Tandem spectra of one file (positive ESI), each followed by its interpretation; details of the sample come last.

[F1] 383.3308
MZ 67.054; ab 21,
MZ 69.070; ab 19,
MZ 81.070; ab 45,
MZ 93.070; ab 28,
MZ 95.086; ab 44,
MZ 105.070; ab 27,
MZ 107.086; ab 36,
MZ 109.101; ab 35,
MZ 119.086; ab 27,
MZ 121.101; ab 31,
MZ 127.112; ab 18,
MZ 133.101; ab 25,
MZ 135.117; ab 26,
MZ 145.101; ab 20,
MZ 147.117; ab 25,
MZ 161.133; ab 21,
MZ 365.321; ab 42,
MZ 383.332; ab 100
Composition C27H43O+; not identified further. Likely class: Steroids and steroid derivatives. It comes off at 2.9 min.
Assigned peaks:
- 383.332 = C27H43O+ (precursor)
- 365.321 = C27H41+ (loss of H2O)
- 161.133 = C12H17+
- 147.117 = C11H15+
- 145.101 = C11H13+
- 135.117 = C10H15+
- 133.101 = C10H13+
- 127.112 = C8H15O+
- 121.101 = C9H13+
- 119.086 = C9H11+
- 109.101 = C8H13+
- 107.086 = C8H11+
- 105.070 = C8H9+
- 95.086 = C7H11+
- 93.070 = C7H9+
- 81.070 = C6H9+
- 69.070 = C5H9+
- 67.054 = C5H7+

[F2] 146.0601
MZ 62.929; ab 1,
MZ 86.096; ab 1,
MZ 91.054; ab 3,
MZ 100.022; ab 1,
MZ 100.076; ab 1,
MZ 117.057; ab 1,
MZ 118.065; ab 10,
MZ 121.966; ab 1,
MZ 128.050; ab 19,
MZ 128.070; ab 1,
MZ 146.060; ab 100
Composition C9H8NO+; not identified further. It comes off at 2.9 min.
Assigned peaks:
- 146.060 = C9H8NO+ (precursor)
- 128.050 = C9H6N+ (loss of H2O)
- 118.065 = C8H8N+ (loss of CO)
- 91.054 = C7H7+ (loss of C2HNO)

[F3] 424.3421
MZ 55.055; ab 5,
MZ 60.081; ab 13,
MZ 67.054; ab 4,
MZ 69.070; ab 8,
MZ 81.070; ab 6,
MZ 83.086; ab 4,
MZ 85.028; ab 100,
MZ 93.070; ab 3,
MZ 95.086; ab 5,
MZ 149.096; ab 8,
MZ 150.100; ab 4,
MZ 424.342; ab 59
Composition C25H46NO4+; not identified further. Likely class: Fatty Acyls. It comes off at 3.0 min.
Assigned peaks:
- 424.342 = C25H46NO4+ (precursor)
- 149.096 = C10H13O+
- 95.086 = C7H11+
- 85.028 = C4H5O2+
- 81.070 = C6H9+
- 69.070 = C5H9+
- 67.054 = C5H7+
- 60.081 = C3H10N+
- 55.055 = C4H7+

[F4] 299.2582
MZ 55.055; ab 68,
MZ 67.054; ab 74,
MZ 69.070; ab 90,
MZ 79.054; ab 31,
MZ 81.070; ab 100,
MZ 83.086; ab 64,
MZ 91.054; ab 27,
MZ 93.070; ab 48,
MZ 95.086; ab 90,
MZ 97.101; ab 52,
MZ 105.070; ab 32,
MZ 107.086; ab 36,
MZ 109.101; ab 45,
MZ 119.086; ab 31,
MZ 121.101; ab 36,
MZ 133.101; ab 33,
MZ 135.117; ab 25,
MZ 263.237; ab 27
Composition C18H35O3+; not identified further. It comes off at 2.9 min.
Assigned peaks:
- 263.237 = C18H31O+ (loss of 2 H2O)
- 135.117 = C10H15+
- 133.101 = C10H13+
- 121.101 = C9H13+
- 119.086 = C9H11+
- 109.101 = C8H13+
- 107.086 = C8H11+
- 105.070 = C8H9+
- 97.101 = C7H13+
- 95.086 = C7H11+
- 93.070 = C7H9+
- 91.054 = C7H7+
- 83.086 = C6H11+
- 81.070 = C6H9+
- 79.054 = C6H7+
- 69.070 = C5H9+
- 67.054 = C5H7+
- 55.055 = C4H7+

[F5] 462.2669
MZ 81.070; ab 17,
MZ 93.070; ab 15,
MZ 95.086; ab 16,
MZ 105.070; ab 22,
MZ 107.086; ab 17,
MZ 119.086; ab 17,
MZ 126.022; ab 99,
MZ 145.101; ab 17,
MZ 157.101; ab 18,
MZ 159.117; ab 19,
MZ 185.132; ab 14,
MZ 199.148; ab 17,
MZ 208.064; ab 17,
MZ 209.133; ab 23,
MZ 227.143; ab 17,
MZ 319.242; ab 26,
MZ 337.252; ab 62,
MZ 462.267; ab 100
Level 3: related to the [M+H-2H2O]+ ion of Taurocholic acid, CC(CCC(=O)NCCS(=O)(=O)O)C1CCC2C3C(O)CC4CC(O)CCC4(C)C3CC(O)C12C, with -H2O (-18.0106 Da). That gives C26H40NO4S+. It comes off at 2.9 min.
Assigned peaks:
- 462.267 = C26H40NO4S+ (precursor)
- 337.252 = C24H33O+
- 319.242 = C24H31+
- 209.133 = C16H17+
- 208.064 = C7H14NO4S+
- 199.148 = C15H19+
- 185.132 = C14H17+
- 159.117 = C12H15+
- 157.101 = C12H13+
- 145.101 = C11H13+
- 126.022 = C2H8NO3S+
- 119.086 = C9H11+
- 107.086 = C8H11+
- 105.070 = C8H9+
- 95.086 = C7H11+
- 93.070 = C7H9+
- 81.070 = C6H9+

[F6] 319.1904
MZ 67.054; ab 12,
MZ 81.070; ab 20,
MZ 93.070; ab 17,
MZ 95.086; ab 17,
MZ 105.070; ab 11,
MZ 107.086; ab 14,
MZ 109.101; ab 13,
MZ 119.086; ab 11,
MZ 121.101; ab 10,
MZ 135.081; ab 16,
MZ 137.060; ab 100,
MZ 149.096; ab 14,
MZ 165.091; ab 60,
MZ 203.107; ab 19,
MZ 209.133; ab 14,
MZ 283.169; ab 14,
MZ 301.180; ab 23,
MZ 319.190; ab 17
C19H27O4+; most likely C19H26O4 as [M+H]+. No structure assigned. It comes off at 2.9 min.
Chance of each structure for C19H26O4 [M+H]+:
- COc1cc(C2OCC3(CO)C(C)C=C(C)C2C3C)ccc1O: 0.05
- 2-Methoxyestriol, COc1cc2c(cc1O)CCC1C2CCC2(C)C(O)C(O)CC12: 0.03
- CCC1C=C(C(=O)CCc2ccc(O)c(OC)c2)CCC1CO: 0.03
- not listed: 0.89
Assigned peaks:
- 319.190 = C19H27O4+ (precursor)
- 301.180 = C19H25O3+ (loss of H2O)
- 283.169 = C19H23O2+ (loss of 2 H2O)
- 209.133 = C16H17+
- 203.107 = C13H15O2+
- 165.091 = C10H13O2+
- 149.096 = C10H13O+
- 137.060 = C8H9O2+
- 135.081 = C9H11O+
- 121.101 = C9H13+
- 119.086 = C9H11+
- 109.101 = C8H13+
- 107.086 = C8H11+
- 105.070 = C8H9+
- 95.086 = C7H11+
- 93.070 = C7H9+
- 81.070 = C6H9+
- 67.054 = C5H7+

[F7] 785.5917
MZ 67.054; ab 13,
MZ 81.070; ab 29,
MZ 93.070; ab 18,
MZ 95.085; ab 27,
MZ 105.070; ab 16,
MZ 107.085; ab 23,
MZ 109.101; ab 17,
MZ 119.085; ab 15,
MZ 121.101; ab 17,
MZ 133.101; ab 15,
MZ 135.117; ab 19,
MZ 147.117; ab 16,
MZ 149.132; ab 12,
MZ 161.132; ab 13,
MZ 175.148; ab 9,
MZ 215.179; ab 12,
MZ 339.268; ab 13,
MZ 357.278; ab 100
Composition C48H81O8+; not identified further. Likely class: Steroids and steroid derivatives. It comes off at 2.9 min.
Chance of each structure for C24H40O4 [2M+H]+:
- Deoxycholic acid, CC(CCC(=O)O)C1CCC2C3CCC4CC(O)CCC4(C)C3CC(O)C12C: 0.30
- ChenoDeoxyCholic acid, CC(CCC(=O)O)C1CCC2C3C(O)CC4CC(O)CCC4(C)C3CCC12C: 0.04
- not listed: 0.66
Assigned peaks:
- 357.278 = C24H37O2+
- 339.268 = C24H35O+
- 215.179 = C16H23+
- 175.148 = C13H19+
- 161.132 = C12H17+
- 149.132 = C11H17+
- 147.117 = C11H15+
- 135.117 = C10H15+
- 133.101 = C10H13+
- 121.101 = C9H13+
- 119.085 = C9H11+
- 109.101 = C8H13+
- 107.085 = C8H11+
- 105.070 = C8H9+
- 95.085 = C7H11+
- 93.070 = C7H9+
- 81.070 = C6H9+
- 67.054 = C5H7+

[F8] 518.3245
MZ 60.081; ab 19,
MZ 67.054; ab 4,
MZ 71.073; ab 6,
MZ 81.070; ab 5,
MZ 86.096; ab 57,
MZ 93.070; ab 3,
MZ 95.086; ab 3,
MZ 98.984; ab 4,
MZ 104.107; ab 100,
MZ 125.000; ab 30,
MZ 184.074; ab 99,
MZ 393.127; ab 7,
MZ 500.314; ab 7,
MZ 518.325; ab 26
Lipid: LPC 18:3 (C26H48NO7P, [M+H]+). It comes off at 2.9 min.
Assigned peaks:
- 518.325 = C26H49NO7P+ (precursor)
- 500.314 = C26H47NO6P+ (loss of H2O)
- 184.074 = C5H15NO4P+
- 125.000 = C2H6O4P+
- 104.107 = C5H14NO+
- 86.096 = C5H12N+
- 81.070 = C6H9+
- 60.081 = C3H10N+

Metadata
Sample origin: Mus musculus
Mass spectrometer: Q Exactive
Study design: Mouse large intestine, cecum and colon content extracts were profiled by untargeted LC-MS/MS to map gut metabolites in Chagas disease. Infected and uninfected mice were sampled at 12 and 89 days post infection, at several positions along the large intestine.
Sample: treatment: Trypanosoma cruzi infection; material: colon contents; method: reverse phase C8, positive ESI, Q Exactive Plus, ddMS2; time: 12 days post infection
Project: Mice GIMap Large-Intestine Positive
